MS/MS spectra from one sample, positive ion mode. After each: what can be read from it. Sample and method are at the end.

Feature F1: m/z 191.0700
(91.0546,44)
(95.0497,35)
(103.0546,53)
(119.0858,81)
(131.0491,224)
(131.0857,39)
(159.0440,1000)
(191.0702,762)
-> Level 3: related to the [M+H-H2O]+ ion of Sinapyl alcohol, COc1cc(C=CCO)cc(OC)c1O, with -H2 (-2.0157 Da). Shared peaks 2, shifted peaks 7. Ion formula C11H11O3+. The scaffold is a hypothesis. tR 6.4 min.
Fragment ions: m/z 191.0702 C11H11O3+ (precursor); m/z 159.0440 C10H7O2+ (CH4O lost); m/z 131.0491 C9H7O+ (C2H4O2 lost); m/z 119.0858 C9H11+ (C2O3 lost); m/z 103.0546 C8H7+ (C3H4O3 lost); m/z 95.0497 C6H7O+ (C5H4O2 lost); m/z 91.0546 C7H7+ (C4H4O3 lost)

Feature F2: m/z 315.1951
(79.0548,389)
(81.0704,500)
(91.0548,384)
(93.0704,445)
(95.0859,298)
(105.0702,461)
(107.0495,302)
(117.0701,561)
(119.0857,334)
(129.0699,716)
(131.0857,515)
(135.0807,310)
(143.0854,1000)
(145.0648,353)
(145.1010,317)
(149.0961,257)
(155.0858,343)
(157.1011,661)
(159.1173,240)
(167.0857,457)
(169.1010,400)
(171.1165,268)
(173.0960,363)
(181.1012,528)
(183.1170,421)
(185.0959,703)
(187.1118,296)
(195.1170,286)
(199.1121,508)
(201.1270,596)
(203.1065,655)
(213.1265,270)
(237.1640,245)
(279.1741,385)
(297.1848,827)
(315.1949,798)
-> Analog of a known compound (CCCCC=CC=CC1=C(C=CCCCCC(=O)O)CCC1=O); mass difference -2.0157, -H2. (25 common, 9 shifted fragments) Formula C20H26O3, [M+H]+. The link is tentative. tR 6.5 min.
Fragment ions: m/z 315.1949 C20H27O3+ (precursor); m/z 297.1848 C20H25O2+ (H2O lost); m/z 279.1741 C20H23O+ (2 H2O lost); m/z 203.1065 C13H15O2+ (C7H12O lost); m/z 201.1270 C14H17O+ (C6H10O2 lost); m/z 199.1121 C14H15O+ (C6H12O2 lost); m/z 187.1118 C13H15O+ (C7H12O2 lost); m/z 185.0959 C13H13O+ (C7H14O2 lost); m/z 183.1170 C14H15+ (C6H12O3 lost); m/z 181.1012 C14H13+ (C6H14O3 lost); m/z 173.0960 C12H13O+ (C8H14O2 lost); m/z 171.1165 C13H15+ (C7H12O3 lost); m/z 169.1010 C13H13+ (C7H14O3 lost); m/z 167.0857 C13H11+ (C7H16O3 lost); m/z 157.1011 C12H13+ (C8H14O3 lost); m/z 155.0858 C12H11+ (C8H16O3 lost); m/z 145.1010 C11H13+ (C9H14O3 lost); m/z 145.0648 C10H9O+ (C10H18O2 lost); m/z 143.0854 C11H11+ (C9H16O3 lost); m/z 135.0807 C9H11O+ (C11H16O2 lost); m/z 131.0857 C10H11+ (C10H16O3 lost); m/z 129.0699 C10H9+ (C10H18O3 lost); m/z 119.0857 C9H11+ (C11H16O3 lost); m/z 117.0701 C9H9+ (C11H18O3 lost); m/z 107.0495 C7H7O+; m/z 105.0702 C8H9+; m/z 95.0859 C7H11+; m/z 93.0704 C7H9+; m/z 91.0548 C7H7+; m/z 81.0704 C6H9+; m/z 79.0548 C6H7+

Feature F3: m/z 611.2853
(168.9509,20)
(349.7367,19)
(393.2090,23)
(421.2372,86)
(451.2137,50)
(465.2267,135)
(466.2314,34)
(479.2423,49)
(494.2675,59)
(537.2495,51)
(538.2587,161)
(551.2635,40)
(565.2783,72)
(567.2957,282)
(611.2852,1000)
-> Ion C35H39N4O6+, likely [M+H]+ of C35H38N4O6; structure open. Likely class: Tetrapyrroles and derivatives. tR 6.5 min.
Fragment ions: m/z 611.2852 C35H39N4O6+ (precursor); m/z 567.2957 C34H39N4O4+ (CO2 lost); m/z 538.2587 C34H36NO5+ (CH3N3O lost); m/z 537.2495 C32H33N4O4+ (C3H6O2 lost); m/z 479.2423 C29H35O6+ (C6H4N4 lost); m/z 465.2267 C28H33O6+ (C7H6N4 lost); m/z 421.2372 C27H33O4+ (C8H6N4O2 lost)
Structure candidates for C35H38N4O6 [M+H]+, most likely first: CCC1=C(C)C2=NC1=CC1=NC(=C(CC(=O)OC)C3=NC(=CC4=NC(=C2)C(CC)=C4C)C(C)C3CCC(=O)O)C(C(=O)O)=C1C (in silico) (0.06); CCC1c2cc3[nH]c4c(c3C)C(=O)C(C(=O)O)c4c3nc(cc4[nH]c(cc(n2)C1C)c(C(C)=O)c4C)C(C)C3CCC(=O)OC (0.06); none of these (0.88)

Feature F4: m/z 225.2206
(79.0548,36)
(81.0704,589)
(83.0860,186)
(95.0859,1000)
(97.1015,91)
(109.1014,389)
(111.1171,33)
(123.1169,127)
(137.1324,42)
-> The ion is C15H29O+. tR 6.5 min.
Fragment ions: m/z 137.1324 C10H17+ (C5H12O lost); m/z 123.1169 C9H15+ (C6H14O lost); m/z 109.1014 C8H13+ (C7H16O lost); m/z 97.1015 C7H13+ (C8H16O lost); m/z 95.0859 C7H11+ (C8H18O lost); m/z 83.0860 C6H11+ (C9H18O lost); m/z 81.0704 C6H9+ (C9H20O lost)

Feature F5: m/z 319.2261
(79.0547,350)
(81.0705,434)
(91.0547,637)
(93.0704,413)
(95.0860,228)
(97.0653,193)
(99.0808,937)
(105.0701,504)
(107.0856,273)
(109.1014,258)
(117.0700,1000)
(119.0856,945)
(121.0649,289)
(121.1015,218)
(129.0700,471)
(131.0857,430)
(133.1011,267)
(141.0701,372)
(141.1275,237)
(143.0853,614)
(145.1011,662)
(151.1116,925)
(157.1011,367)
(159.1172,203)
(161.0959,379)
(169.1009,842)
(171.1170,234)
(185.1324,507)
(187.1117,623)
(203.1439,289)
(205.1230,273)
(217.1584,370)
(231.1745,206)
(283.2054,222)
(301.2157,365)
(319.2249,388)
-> Level 3: related to the [M+H]+ ion of 4-Androsten-11beta-ol-3,17-dione, CC12CC(O)C3C(CCC4=CC(=O)CCC43C)C1CCC2=O, with +CH4 (+16.0313 Da). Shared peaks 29, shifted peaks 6. Ion C20H31O3+, neutral C20H30O3. The formula is firmer than the structure. tR 6.5 min.
Fragment ions: m/z 319.2249 C20H31O3+ (precursor); m/z 185.1324 C14H17+ (C6H14O3 lost); m/z 171.1170 C13H15+ (C7H16O3 lost); m/z 169.1009 C13H13+ (C7H18O3 lost); m/z 161.0959 C11H13O+ (C9H18O2 lost); m/z 159.1172 C12H15+ (C8H16O3 lost); m/z 157.1011 C12H13+ (C8H18O3 lost); m/z 151.1116 C10H15O+ (C10H16O2 lost); m/z 145.1011 C11H13+ (C9H18O3 lost); m/z 143.0853 C11H11+ (C9H20O3 lost); m/z 141.0701 C11H9+ (C9H22O3 lost); m/z 133.1011 C10H13+ (C10H18O3 lost); m/z 131.0857 C10H11+ (C10H20O3 lost); m/z 129.0700 C10H9+ (C10H22O3 lost); m/z 121.1015 C9H13+ (C11H18O3 lost); m/z 121.0649 C8H9O+ (C12H22O2 lost); m/z 119.0856 C9H11+; m/z 117.0700 C9H9+; m/z 109.1014 C8H13+; m/z 107.0856 C8H11+; m/z 105.0701 C8H9+; m/z 99.0808 C6H11O+; m/z 97.0653 C6H9O+; m/z 95.0860 C7H11+; m/z 93.0704 C7H9+; m/z 91.0547 C7H7+; m/z 81.0705 C6H9+; m/z 79.0547 C6H7+

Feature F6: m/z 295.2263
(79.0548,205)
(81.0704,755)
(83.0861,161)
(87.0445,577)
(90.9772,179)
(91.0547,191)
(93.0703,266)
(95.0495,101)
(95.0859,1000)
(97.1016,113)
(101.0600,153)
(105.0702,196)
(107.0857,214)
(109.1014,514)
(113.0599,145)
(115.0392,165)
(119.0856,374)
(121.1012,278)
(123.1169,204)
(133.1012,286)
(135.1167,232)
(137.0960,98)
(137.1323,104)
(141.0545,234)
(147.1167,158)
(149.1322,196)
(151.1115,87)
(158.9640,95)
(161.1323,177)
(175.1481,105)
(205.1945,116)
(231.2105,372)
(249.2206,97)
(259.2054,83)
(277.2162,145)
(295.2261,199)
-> The ion is C18H31O3+. tR 6.5 min.
Fragment ions: m/z 295.2261 C18H31O3+ (precursor); m/z 277.2162 C18H29O2+ (H2O lost); m/z 259.2054 C18H27O+ (2 H2O lost); m/z 249.2206 C17H29O+ (CH2O2 lost); m/z 231.2105 C17H27+ (CH2O2 + H2O lost); m/z 205.1945 C15H25+ (C3H6O3 lost); m/z 175.1481 C13H19+ (C5H12O3 lost); m/z 161.1323 C12H17+ (C6H14O3 lost); m/z 151.1115 C10H15O+ (C8H16O2 lost); m/z 149.1322 C11H17+ (C7H14O3 lost); m/z 147.1167 C11H15+ (C7H16O3 lost); m/z 141.0545 C7H9O3+ (C11H22 lost); m/z 137.1323 C10H17+ (C8H14O3 lost); m/z 137.0960 C9H13O+ (C9H18O2 lost); m/z 135.1167 C10H15+ (C8H16O3 lost); m/z 133.1012 C10H13+ (C8H18O3 lost); m/z 123.1169 C9H15+ (C9H16O3 lost); m/z 121.1012 C9H13+ (C9H18O3 lost); m/z 119.0856 C9H11+ (C9H20O3 lost); m/z 115.0392 C5H7O3+ (C13H24 lost); m/z 113.0599 C6H9O2+ (C12H22O lost); m/z 109.1014 C8H13+ (C10H18O3 lost); m/z 107.0857 C8H11+ (C10H20O3 lost); m/z 105.0702 C8H9+ (C10H22O3 lost); m/z 101.0600 C5H9O2+ (C13H22O lost); m/z 97.1016 C7H13+ (C11H18O3 lost); m/z 95.0859 C7H11+; m/z 95.0495 C6H7O+; m/z 93.0703 C7H9+; m/z 91.0547 C7H7+; m/z 87.0445 C4H7O2+; m/z 83.0861 C6H11+; m/z 81.0704 C6H9+; m/z 79.0548 C6H7+

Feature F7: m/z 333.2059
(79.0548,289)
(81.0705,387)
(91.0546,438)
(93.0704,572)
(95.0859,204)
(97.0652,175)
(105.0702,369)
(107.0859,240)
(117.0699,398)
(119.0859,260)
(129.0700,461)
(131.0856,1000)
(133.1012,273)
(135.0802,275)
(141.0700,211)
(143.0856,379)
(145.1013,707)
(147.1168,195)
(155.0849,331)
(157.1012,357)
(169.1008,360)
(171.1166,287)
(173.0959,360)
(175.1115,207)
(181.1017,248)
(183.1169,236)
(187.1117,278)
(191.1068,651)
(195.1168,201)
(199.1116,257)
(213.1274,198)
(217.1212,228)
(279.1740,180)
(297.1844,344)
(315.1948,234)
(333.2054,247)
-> The ion is C20H29O4+. tR 6.5 min.
Fragment ions: m/z 333.2054 C20H29O4+ (precursor); m/z 315.1948 C20H27O3+ (H2O lost); m/z 297.1844 C20H25O2+ (2 H2O lost); m/z 279.1740 C20H23O+ (3 H2O lost); m/z 213.1274 C15H17O+ (C5H12O3 lost); m/z 199.1116 C14H15O+ (C6H14O3 lost); m/z 191.1068 C12H15O2+ (C8H14O2 lost); m/z 187.1117 C13H15O+ (C7H14O3 lost); m/z 183.1169 C14H15+ (C6H14O4 lost); m/z 181.1017 C14H13+ (C6H16O4 lost); m/z 175.1115 C12H15O+ (C8H14O3 lost); m/z 173.0959 C12H13O+ (C8H16O3 lost); m/z 171.1166 C13H15+ (C7H14O4 lost); m/z 169.1008 C13H13+ (C7H16O4 lost); m/z 157.1012 C12H13+ (C8H16O4 lost); m/z 155.0849 C12H11+ (C8H18O4 lost); m/z 147.1168 C11H15+ (C9H14O4 lost); m/z 145.1013 C11H13+ (C9H16O4 lost); m/z 143.0856 C11H11+ (C9H18O4 lost); m/z 141.0700 C11H9+ (C9H20O4 lost); m/z 135.0802 C9H11O+ (C11H18O3 lost); m/z 133.1012 C10H13+; m/z 131.0856 C10H11+; m/z 129.0700 C10H9+; m/z 119.0859 C9H11+; m/z 117.0699 C9H9+; m/z 107.0859 C8H11+; m/z 105.0702 C8H9+; m/z 97.0652 C6H9O+; m/z 95.0859 C7H11+; m/z 93.0704 C7H9+; m/z 91.0546 C7H7+; m/z 81.0705 C6H9+; m/z 79.0548 C6H7+

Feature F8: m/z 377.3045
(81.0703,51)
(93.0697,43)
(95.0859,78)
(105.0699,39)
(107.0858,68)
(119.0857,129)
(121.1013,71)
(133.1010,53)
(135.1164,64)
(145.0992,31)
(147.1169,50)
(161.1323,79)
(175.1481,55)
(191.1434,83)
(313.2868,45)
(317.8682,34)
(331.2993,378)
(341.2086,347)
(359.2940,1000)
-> The ion is C24H41O3+. tR 6.6 min.
Fragment ions: m/z 359.2940 C24H39O2+ (H2O lost); m/z 331.2993 C23H39O+ (CH2O2 lost); m/z 191.1434 C13H19O+ (C11H22O2 lost); m/z 175.1481 C13H19+; m/z 161.1323 C12H17+; m/z 147.1169 C11H15+; m/z 135.1164 C10H15+; m/z 133.1010 C10H13+; m/z 121.1013 C9H13+; m/z 119.0857 C9H11+; m/z 107.0858 C8H11+; m/z 95.0859 C7H11+; m/z 93.0697 C7H9+; m/z 81.0703 C6H9+
Structure candidates for C24H40O3 [M+H]+, most likely first: CCCCCc1oc(C=CCCCCCCCCCCC(=O)O)c(C)c1C (in silico) (0.12); none of these (0.88)

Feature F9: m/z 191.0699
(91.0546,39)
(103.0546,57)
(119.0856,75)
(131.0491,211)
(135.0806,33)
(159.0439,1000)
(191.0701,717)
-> Level 3: related to the [M+H-H2O]+ ion of Sinapyl alcohol, COc1cc(C=CCO)cc(OC)c1O, with -H2 (-2.0157 Da). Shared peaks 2, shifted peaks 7. That gives C11H11O3+. Treat the relationship as a lead only. tR 6.6 min.
Fragment ions: m/z 191.0701 C11H11O3+ (precursor); m/z 159.0439 C10H7O2+ (CH4O lost); m/z 135.0806 C9H11O+ (C2O2 lost); m/z 131.0491 C9H7O+ (C2H4O2 lost); m/z 119.0856 C9H11+ (C2O3 lost); m/z 103.0546 C8H7+ (C3H4O3 lost); m/z 91.0546 C7H7+ (C4H4O3 lost)

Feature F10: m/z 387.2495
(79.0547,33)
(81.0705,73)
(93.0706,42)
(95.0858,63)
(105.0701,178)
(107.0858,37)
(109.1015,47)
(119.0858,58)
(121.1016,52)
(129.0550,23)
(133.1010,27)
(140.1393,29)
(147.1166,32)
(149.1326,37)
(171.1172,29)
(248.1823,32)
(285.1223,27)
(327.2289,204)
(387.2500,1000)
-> Ion C22H36NaO4+, likely [M+Na]+ of C22H36O4; structure open. tR 6.6 min.
Fragment ions: m/z 387.2500 C22H36NaO4+ (precursor); m/z 327.2289 C20H32NaO2+ (C2H4O2 lost); m/z 171.1172 C13H15+; m/z 149.1326 C11H17+; m/z 147.1166 C11H15+; m/z 133.1010 C10H13+; m/z 129.0550 C6H9O3+; m/z 121.1016 C9H13+; m/z 119.0858 C9H11+; m/z 109.1015 C8H13+; m/z 107.0858 C8H11+; m/z 105.0701 C8H9+; m/z 95.0858 C7H11+; m/z 93.0706 C7H9+; m/z 81.0705 C6H9+; m/z 79.0547 C6H7+

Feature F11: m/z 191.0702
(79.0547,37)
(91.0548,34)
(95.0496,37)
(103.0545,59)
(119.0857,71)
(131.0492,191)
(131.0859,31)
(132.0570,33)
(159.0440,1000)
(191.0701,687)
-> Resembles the [M+H-H2O]+ spectrum of Sinapyl alcohol (COc1cc(C=CCO)cc(OC)c1O, m/z 193.0859); the precursor differs by -H2. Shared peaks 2, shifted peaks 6. Ion formula C11H11O3+. The formula is firmer than the structure. tR 6.7 min.
Fragment ions: m/z 191.0701 C11H11O3+ (precursor); m/z 159.0440 C10H7O2+ (CH4O lost); m/z 131.0492 C9H7O+ (C2H4O2 lost); m/z 119.0857 C9H11+ (C2O3 lost); m/z 103.0545 C8H7+ (C3H4O3 lost); m/z 95.0496 C6H7O+ (C5H4O2 lost); m/z 91.0548 C7H7+ (C4H4O3 lost); m/z 79.0547 C6H7+ (C5H4O3 lost)

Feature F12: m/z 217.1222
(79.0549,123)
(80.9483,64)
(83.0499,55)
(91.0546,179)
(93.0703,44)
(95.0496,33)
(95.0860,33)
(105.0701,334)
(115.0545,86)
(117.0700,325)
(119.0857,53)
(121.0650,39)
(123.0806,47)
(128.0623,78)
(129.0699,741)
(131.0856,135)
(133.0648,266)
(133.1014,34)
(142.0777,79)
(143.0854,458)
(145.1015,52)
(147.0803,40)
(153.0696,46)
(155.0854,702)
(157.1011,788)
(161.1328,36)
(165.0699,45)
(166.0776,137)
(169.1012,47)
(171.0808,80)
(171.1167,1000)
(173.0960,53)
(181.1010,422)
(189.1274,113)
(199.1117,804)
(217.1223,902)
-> The ion is C14H17O2+. tR 6.7 min.
Fragment ions: m/z 217.1223 C14H17O2+ (precursor); m/z 199.1117 C14H15O+ (H2O lost); m/z 189.1274 C13H17O+ (CO lost); m/z 181.1010 C14H13+ (2 H2O lost); m/z 173.0960 C12H13O+ (C2H4O lost); m/z 171.1167 C13H15+ (CH2O2 lost); m/z 171.0808 C12H11O+ (C2H6O lost); m/z 169.1012 C13H13+ (CH4O2 lost); m/z 166.0776 C13H10+•; m/z 165.0699 C13H9+ (CH8O2 lost); m/z 157.1011 C12H13+ (C2H4O2 lost); m/z 155.0854 C12H11+ (C2H6O2 lost); m/z 153.0696 C12H9+ (C2H8O2 lost); m/z 145.1015 C11H13+ (C3H4O2 lost); m/z 143.0854 C11H11+ (C3H6O2 lost); m/z 133.0648 C9H9O+ (C5H8O lost); m/z 131.0856 C10H11+ (C4H6O2 lost); m/z 129.0699 C10H9+ (C4H8O2 lost); m/z 123.0806 C8H11O+ (C6H6O lost); m/z 119.0857 C9H11+ (C5H6O2 lost); m/z 117.0700 C9H9+ (C5H8O2 lost); m/z 115.0545 C9H7+ (C5H10O2 lost); m/z 105.0701 C8H9+ (C6H8O2 lost); m/z 93.0703 C7H9+ (C7H8O2 lost); m/z 91.0546 C7H7+ (C7H10O2 lost); m/z 83.0499 C5H7O+ (C9H10O lost); m/z 79.0549 C6H7+ (C8H10O2 lost)

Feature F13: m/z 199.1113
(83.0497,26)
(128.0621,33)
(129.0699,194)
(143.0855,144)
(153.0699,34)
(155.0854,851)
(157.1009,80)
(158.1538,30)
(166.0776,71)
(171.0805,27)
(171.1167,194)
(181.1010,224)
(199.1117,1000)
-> The ion is C14H15O+. tR 6.7 min.
Fragment ions: m/z 199.1117 C14H15O+ (precursor); m/z 181.1010 C14H13+ (H2O lost); m/z 171.1167 C13H15+ (CO lost); m/z 157.1009 C12H13+ (C2H2O lost); m/z 155.0854 C12H11+ (C2H4O lost); m/z 143.0855 C11H11+ (C3H4O lost); m/z 129.0699 C10H9+ (C4H6O lost)

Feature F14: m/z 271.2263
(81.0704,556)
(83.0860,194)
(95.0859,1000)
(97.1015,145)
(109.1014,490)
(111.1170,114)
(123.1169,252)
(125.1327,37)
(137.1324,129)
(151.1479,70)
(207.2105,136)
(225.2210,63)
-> Ion C16H31O3+, likely [M+H]+ of C16H30O3; structure open. tR 6.7 min.
Fragment ions: m/z 225.2210 C15H29O+ (CH2O2 lost); m/z 207.2105 C15H27+ (CH2O2 + H2O lost); m/z 151.1479 C11H19+ (C5H12O3 lost); m/z 137.1324 C10H17+ (C6H14O3 lost); m/z 123.1169 C9H15+ (C7H16O3 lost); m/z 111.1170 C8H15+ (C8H16O3 lost); m/z 109.1014 C8H13+ (C8H18O3 lost); m/z 97.1015 C7H13+ (C9H18O3 lost); m/z 95.0859 C7H11+ (C9H20O3 lost); m/z 83.0860 C6H11+ (C10H20O3 lost); m/z 81.0704 C6H9+ (C10H22O3 lost)

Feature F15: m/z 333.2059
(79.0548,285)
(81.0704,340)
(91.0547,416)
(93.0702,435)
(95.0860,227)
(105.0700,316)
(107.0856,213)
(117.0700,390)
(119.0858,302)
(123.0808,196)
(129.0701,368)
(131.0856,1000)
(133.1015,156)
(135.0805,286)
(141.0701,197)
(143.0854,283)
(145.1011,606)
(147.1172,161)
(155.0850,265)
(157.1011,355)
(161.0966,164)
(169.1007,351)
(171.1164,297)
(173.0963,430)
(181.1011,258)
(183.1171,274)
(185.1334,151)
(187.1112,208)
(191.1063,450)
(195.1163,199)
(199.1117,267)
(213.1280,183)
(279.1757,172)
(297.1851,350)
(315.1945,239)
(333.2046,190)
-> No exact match. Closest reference: PGB1, CCCCCC(O)C=CC1=C(CCCCCCC(=O)O)C(=O)CC1 ([M+H-H2O]+ 319.2268), shifted by +13.9793 (+O -H2). 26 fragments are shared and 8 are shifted. Ion formula C20H29O4+. Treat the relationship as a lead only. tR 6.7 min.
Fragment ions: m/z 333.2046 C20H29O4+ (precursor); m/z 297.1851 C20H25O2+ (2 H2O lost); m/z 279.1757 C20H23O+ (3 H2O lost); m/z 199.1117 C14H15O+ (C6H14O3 lost); m/z 187.1112 C13H15O+ (C7H14O3 lost); m/z 185.1334 C14H17+ (C6H12O4 lost); m/z 183.1171 C14H15+ (C6H14O4 lost); m/z 181.1011 C14H13+ (C6H16O4 lost); m/z 173.0963 C12H13O+ (C8H16O3 lost); m/z 171.1164 C13H15+ (C7H14O4 lost); m/z 169.1007 C13H13+ (C7H16O4 lost); m/z 161.0966 C11H13O+ (C9H16O3 lost); m/z 157.1011 C12H13+ (C8H16O4 lost); m/z 155.0850 C12H11+ (C8H18O4 lost); m/z 147.1172 C11H15+ (C9H14O4 lost); m/z 145.1011 C11H13+ (C9H16O4 lost); m/z 143.0854 C11H11+ (C9H18O4 lost); m/z 141.0701 C11H9+ (C9H20O4 lost); m/z 135.0805 C9H11O+ (C11H18O3 lost); m/z 133.1015 C10H13+; m/z 131.0856 C10H11+; m/z 129.0701 C10H9+; m/z 119.0858 C9H11+; m/z 117.0700 C9H9+; m/z 107.0856 C8H11+; m/z 105.0700 C8H9+; m/z 95.0860 C7H11+; m/z 93.0702 C7H9+; m/z 91.0547 C7H7+; m/z 81.0704 C6H9+; m/z 79.0548 C6H7+

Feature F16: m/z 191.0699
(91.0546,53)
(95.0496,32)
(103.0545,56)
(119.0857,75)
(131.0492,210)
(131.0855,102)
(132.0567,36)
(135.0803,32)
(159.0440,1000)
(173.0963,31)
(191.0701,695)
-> The ion is C11H11O3+. tR 6.8 min.
Fragment ions: m/z 191.0701 C11H11O3+ (precursor); m/z 159.0440 C10H7O2+ (CH4O lost); m/z 131.0492 C9H7O+ (C2H4O2 lost); m/z 119.0857 C9H11+ (C2O3 lost); m/z 103.0545 C8H7+ (C3H4O3 lost); m/z 91.0546 C7H7+ (C4H4O3 lost)

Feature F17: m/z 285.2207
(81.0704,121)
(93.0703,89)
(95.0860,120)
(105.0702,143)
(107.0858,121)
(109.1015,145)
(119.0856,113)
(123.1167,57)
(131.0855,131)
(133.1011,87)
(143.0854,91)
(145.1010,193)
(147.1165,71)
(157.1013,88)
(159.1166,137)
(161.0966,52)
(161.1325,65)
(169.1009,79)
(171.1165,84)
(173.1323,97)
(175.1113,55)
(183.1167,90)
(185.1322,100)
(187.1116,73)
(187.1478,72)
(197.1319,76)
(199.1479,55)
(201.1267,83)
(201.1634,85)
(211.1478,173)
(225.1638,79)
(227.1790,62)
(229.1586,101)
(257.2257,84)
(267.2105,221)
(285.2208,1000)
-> The ion is C20H29O+. tR 6.8 min.
Fragment ions: m/z 285.2208 C20H29O+ (precursor); m/z 267.2105 C20H27+ (H2O lost); m/z 257.2257 C19H29+ (CO lost); m/z 229.1586 C16H21O+ (C4H8 lost); m/z 227.1790 C17H23+ (C3H6O lost); m/z 225.1638 C17H21+ (C3H8O lost); m/z 211.1478 C16H19+ (C4H10O lost); m/z 201.1634 C15H21+ (C5H8O lost); m/z 201.1267 C14H17O+ (C6H12 lost); m/z 199.1479 C15H19+ (C5H10O lost); m/z 197.1319 C15H17+ (C5H12O lost); m/z 187.1478 C14H19+ (C6H10O lost); m/z 187.1116 C13H15O+ (C7H14 lost); m/z 185.1322 C14H17+ (C6H12O lost); m/z 183.1167 C14H15+ (C6H14O lost); m/z 175.1113 C12H15O+ (C8H14 lost); m/z 173.1323 C13H17+ (C7H12O lost); m/z 171.1165 C13H15+ (C7H14O lost); m/z 169.1009 C13H13+ (C7H16O lost); m/z 161.1325 C12H17+ (C8H12O lost); m/z 161.0966 C11H13O+ (C9H16 lost); m/z 159.1166 C12H15+ (C8H14O lost); m/z 157.1013 C12H13+ (C8H16O lost); m/z 147.1165 C11H15+ (C9H14O lost); m/z 145.1010 C11H13+ (C9H16O lost); m/z 143.0854 C11H11+ (C9H18O lost); m/z 133.1011 C10H13+ (C10H16O lost); m/z 131.0855 C10H11+ (C10H18O lost); m/z 123.1167 C9H15+ (C11H14O lost); m/z 119.0856 C9H11+ (C11H18O lost); m/z 109.1015 C8H13+ (C12H16O lost); m/z 107.0858 C8H11+ (C12H18O lost); m/z 105.0702 C8H9+ (C12H20O lost); m/z 95.0860 C7H11+ (C13H18O lost); m/z 93.0703 C7H9+ (C13H20O lost); m/z 81.0704 C6H9+

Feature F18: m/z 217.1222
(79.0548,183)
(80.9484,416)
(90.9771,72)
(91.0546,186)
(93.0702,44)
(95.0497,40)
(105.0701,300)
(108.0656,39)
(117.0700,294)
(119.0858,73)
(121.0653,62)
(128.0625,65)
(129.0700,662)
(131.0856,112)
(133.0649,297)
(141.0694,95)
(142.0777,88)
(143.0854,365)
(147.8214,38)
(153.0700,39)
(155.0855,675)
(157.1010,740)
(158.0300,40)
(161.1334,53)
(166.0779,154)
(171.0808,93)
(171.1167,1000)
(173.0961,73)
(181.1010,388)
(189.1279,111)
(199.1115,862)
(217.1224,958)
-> The ion is C14H17O2+. tR 6.8 min.
Fragment ions: m/z 217.1224 C14H17O2+ (precursor); m/z 199.1115 C14H15O+ (H2O lost); m/z 189.1279 C13H17O+ (CO lost); m/z 181.1010 C14H13+ (2 H2O lost); m/z 173.0961 C12H13O+ (C2H4O lost); m/z 171.1167 C13H15+ (CH2O2 lost); m/z 171.0808 C12H11O+ (C2H6O lost); m/z 166.0779 C13H10+•; m/z 161.1334 C12H17+ (C2O2 lost); m/z 157.1010 C12H13+ (C2H4O2 lost); m/z 155.0855 C12H11+ (C2H6O2 lost); m/z 143.0854 C11H11+ (C3H6O2 lost); m/z 141.0694 C11H9+ (C3H8O2 lost); m/z 133.0649 C9H9O+ (C5H8O lost); m/z 131.0856 C10H11+ (C4H6O2 lost); m/z 129.0700 C10H9+ (C4H8O2 lost); m/z 121.0653 C8H9O+ (C6H8O lost); m/z 119.0858 C9H11+ (C5H6O2 lost); m/z 117.0700 C9H9+ (C5H8O2 lost); m/z 105.0701 C8H9+ (C6H8O2 lost); m/z 95.0497 C6H7O+ (C8H10O lost); m/z 93.0702 C7H9+ (C7H8O2 lost); m/z 91.0546 C7H7+ (C7H10O2 lost); m/z 79.0548 C6H7+ (C8H10O2 lost)

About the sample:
Organism: Stachytarpheta cayennensis
MS platform: Q Exactive
Extract: methanol-water (4:1)
Material: plant
Latitude and longitude as deposited: 21.64 N, 158.07 W
Method: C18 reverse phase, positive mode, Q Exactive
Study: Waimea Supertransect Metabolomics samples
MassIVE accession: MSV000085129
